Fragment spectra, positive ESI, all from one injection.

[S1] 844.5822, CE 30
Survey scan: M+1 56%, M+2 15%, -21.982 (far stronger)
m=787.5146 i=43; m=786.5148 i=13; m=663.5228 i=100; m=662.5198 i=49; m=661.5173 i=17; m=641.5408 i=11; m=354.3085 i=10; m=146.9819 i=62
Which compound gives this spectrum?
Tentative composition C47H84NNaO8P+. Eluted at 12.7 min.

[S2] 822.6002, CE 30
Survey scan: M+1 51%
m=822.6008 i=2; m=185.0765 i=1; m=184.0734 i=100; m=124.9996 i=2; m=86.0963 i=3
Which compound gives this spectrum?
Tentative composition C47H85NO8P+. Eluted at 12.7 min.

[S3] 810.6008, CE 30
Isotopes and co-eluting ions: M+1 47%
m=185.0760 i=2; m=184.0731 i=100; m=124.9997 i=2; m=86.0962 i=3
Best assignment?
Lipid PC 38:4 (C46H84NO8P, [M+H]+); chains and positions are not fixed. Eluted at 12.7 min.

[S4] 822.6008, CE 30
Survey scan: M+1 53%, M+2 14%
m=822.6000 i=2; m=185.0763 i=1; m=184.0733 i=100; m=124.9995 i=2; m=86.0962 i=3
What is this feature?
Tentative composition C47H85NO8P+. Eluted at 12.8 min.

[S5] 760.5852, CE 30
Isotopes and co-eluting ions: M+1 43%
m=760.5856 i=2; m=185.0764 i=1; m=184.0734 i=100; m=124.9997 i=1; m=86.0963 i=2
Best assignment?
Ion C42H83NO8P+, likely [M+H]+ of C42H82NO8P; structure open. Likely class: Glycerophospholipids. Eluted at 12.6 min.

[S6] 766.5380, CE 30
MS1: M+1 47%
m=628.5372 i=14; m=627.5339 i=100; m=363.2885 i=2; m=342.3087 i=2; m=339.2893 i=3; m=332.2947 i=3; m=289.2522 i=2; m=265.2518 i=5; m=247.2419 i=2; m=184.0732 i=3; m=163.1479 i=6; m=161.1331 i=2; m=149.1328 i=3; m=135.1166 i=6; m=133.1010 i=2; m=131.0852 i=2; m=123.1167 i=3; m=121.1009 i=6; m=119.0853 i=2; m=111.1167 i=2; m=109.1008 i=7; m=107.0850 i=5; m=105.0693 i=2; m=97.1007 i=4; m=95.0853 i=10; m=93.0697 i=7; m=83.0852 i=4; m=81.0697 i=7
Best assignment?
Composition C43H77NO8P+; not identified further. Eluted at 12.7 min.

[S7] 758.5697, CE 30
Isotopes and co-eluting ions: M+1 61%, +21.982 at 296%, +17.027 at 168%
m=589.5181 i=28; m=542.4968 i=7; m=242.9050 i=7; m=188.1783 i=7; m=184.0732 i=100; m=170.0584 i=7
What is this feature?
PC 34:2, C42H80NO8P, [M+H]+; phosphatidylcholine by its class-specific fragments. Eluted at 12.7 min.

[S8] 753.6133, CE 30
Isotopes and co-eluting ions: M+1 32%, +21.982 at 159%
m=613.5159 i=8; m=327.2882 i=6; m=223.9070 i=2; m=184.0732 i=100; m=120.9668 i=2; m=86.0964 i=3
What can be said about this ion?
Unknown. Eluted at 12.6 min.

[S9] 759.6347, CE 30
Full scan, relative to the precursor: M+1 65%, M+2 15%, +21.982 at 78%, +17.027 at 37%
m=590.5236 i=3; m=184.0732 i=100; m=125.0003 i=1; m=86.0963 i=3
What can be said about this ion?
Ion C43H88N2O6P+, likely [M+H]+ of C43H87N2O6P; structure open. Likely class: Sphingolipids. Eluted at 12.7 min.

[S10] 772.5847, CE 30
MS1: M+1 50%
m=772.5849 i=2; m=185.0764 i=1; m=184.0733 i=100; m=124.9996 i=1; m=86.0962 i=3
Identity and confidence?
Ion C43H83NO8P+, likely [M+H]+ of C43H82NO8P; structure open. Likely class: Glycerophospholipids. Eluted at 12.7 min.

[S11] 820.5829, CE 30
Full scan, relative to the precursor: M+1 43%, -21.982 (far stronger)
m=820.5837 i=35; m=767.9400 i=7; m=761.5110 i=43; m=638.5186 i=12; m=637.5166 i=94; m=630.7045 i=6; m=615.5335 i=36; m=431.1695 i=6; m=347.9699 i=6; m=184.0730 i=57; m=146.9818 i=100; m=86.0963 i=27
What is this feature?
Tentative composition C45H84NNaO8P+. Eluted at 12.6 min.

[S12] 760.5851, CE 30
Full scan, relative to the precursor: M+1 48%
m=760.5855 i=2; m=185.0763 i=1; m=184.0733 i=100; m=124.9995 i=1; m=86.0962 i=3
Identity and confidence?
Ion C42H83NO8P+, likely [M+H]+ of C42H82NO8P; structure open. Likely class: Glycerophospholipids. Eluted at 12.7 min.

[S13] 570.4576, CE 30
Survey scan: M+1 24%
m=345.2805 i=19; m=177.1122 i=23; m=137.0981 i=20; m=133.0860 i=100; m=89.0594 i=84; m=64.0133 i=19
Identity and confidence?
Ion C29H64NO9+, likely [M+NH4]+ of C29H60O9; structure open. Likely class: Organooxygen compounds. Eluted at 12.7 min.
Chance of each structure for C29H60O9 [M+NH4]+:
- CCCCCCCCCCCC(C)OCCOCCOCCOCCOCCOCCOCCOCCO 0.26
- CCCCCCCCCCCCCOCCOCCOCCOCCOCCOCCOCCOCCO 0.14
- CCCCCCCCCCC(CC)OCCOCCOCCOCCOCCOCCOCCOCCO (in silico) 0.04
- CCCCCCC(CCCCCC)OCCOCCOCCOCCOCCOCCOCCOCCO (in silico) 0.03
- not listed 0.53

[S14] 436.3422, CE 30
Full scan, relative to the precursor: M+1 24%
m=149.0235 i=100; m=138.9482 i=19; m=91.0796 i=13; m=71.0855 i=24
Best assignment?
Composition C26H46NO4+; not identified further. Eluted at 12.7 min.
Chance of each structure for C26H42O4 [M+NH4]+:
- Dinonyl phthalate, CCCCCCCCCOC(=O)c1ccccc1C(=O)OCCCCCCCCC 0.09
- Octyl decyl phthalate, CCCCCCCCCCOC(=O)c1ccccc1C(=O)OCCCCCCCC 0.04
- 2-(6-ethylhexadecan-7-yloxycarbonyl)benzoic acid, CCCCCCCCCC(OC(=O)c1ccccc1C(=O)O)C(CC)CCCCC 0.04
- not listed 0.83

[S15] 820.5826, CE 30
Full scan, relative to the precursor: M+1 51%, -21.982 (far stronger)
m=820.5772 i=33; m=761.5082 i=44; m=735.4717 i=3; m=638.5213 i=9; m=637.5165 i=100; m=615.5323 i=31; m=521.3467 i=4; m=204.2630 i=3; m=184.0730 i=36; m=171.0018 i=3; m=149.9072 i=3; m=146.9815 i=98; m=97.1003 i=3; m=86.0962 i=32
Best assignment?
Tentative composition C45H84NNaO8P+. Eluted at 12.7 min.

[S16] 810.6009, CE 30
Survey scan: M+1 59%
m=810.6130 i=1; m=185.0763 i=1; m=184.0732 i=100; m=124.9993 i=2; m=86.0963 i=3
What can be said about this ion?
Ion C46H85NO8P+, likely [M+H]+ of C46H84NO8P; structure open. Eluted at 12.8 min.

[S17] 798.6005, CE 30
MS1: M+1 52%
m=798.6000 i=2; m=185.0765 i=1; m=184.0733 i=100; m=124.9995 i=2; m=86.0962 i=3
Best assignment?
Tentative composition C45H85NO8P+. Eluted at 12.7 min.

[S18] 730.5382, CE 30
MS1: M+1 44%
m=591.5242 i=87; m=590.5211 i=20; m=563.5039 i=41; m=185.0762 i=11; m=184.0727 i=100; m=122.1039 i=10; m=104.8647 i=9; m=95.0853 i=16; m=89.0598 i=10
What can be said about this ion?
phosphatidylcholine; PC 32:2; C40H76NO8P; [M+H]+. Eluted at 12.7 min.

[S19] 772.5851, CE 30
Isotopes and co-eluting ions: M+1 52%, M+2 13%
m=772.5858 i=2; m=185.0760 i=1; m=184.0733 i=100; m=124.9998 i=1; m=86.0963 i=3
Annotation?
Ion C43H83NO8P+, likely [M+H]+ of C43H82NO8P; structure open. Eluted at 12.8 min.

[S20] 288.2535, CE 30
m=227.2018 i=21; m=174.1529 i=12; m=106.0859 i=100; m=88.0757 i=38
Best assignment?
Lauryl diethanolamide, CCCCCCCCCCCC(=O)N(CCO)CCO or a close isomer (C16H33NO3, [M+H]+). Eluted at 12.8 min.
Chance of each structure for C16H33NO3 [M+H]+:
- Lauryl diethanolamide, CCCCCCCCCCCC(=O)N(CCO)CCO 0.16
- not listed 0.84

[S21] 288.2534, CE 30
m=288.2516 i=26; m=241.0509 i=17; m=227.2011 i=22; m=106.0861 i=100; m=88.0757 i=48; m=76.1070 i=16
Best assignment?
Lauryl diethanolamide, CCCCCCCCCCCC(=O)N(CCO)CCO or a close isomer (C16H33NO3, [M+H]+). Eluted at 12.7 min.
Chance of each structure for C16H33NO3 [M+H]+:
- Lauryl diethanolamide, CCCCCCCCCCCC(=O)N(CCO)CCO 0.16
- not listed 0.84

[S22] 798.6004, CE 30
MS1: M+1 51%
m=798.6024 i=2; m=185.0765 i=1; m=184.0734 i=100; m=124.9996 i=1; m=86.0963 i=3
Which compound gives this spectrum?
Tentative composition C45H85NO8P+. Eluted at 12.8 min.

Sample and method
Sample origin: Caenorhabditis elegans
MS platform: Thermo Orbitrap ID-X Tribrid
Time: day 1 adult
Method: positive mode lipidomics, C18
Material: whole worms (day 1 adults)
Medium: NGM plates with OP50, 51 mM NaCl
Genotype: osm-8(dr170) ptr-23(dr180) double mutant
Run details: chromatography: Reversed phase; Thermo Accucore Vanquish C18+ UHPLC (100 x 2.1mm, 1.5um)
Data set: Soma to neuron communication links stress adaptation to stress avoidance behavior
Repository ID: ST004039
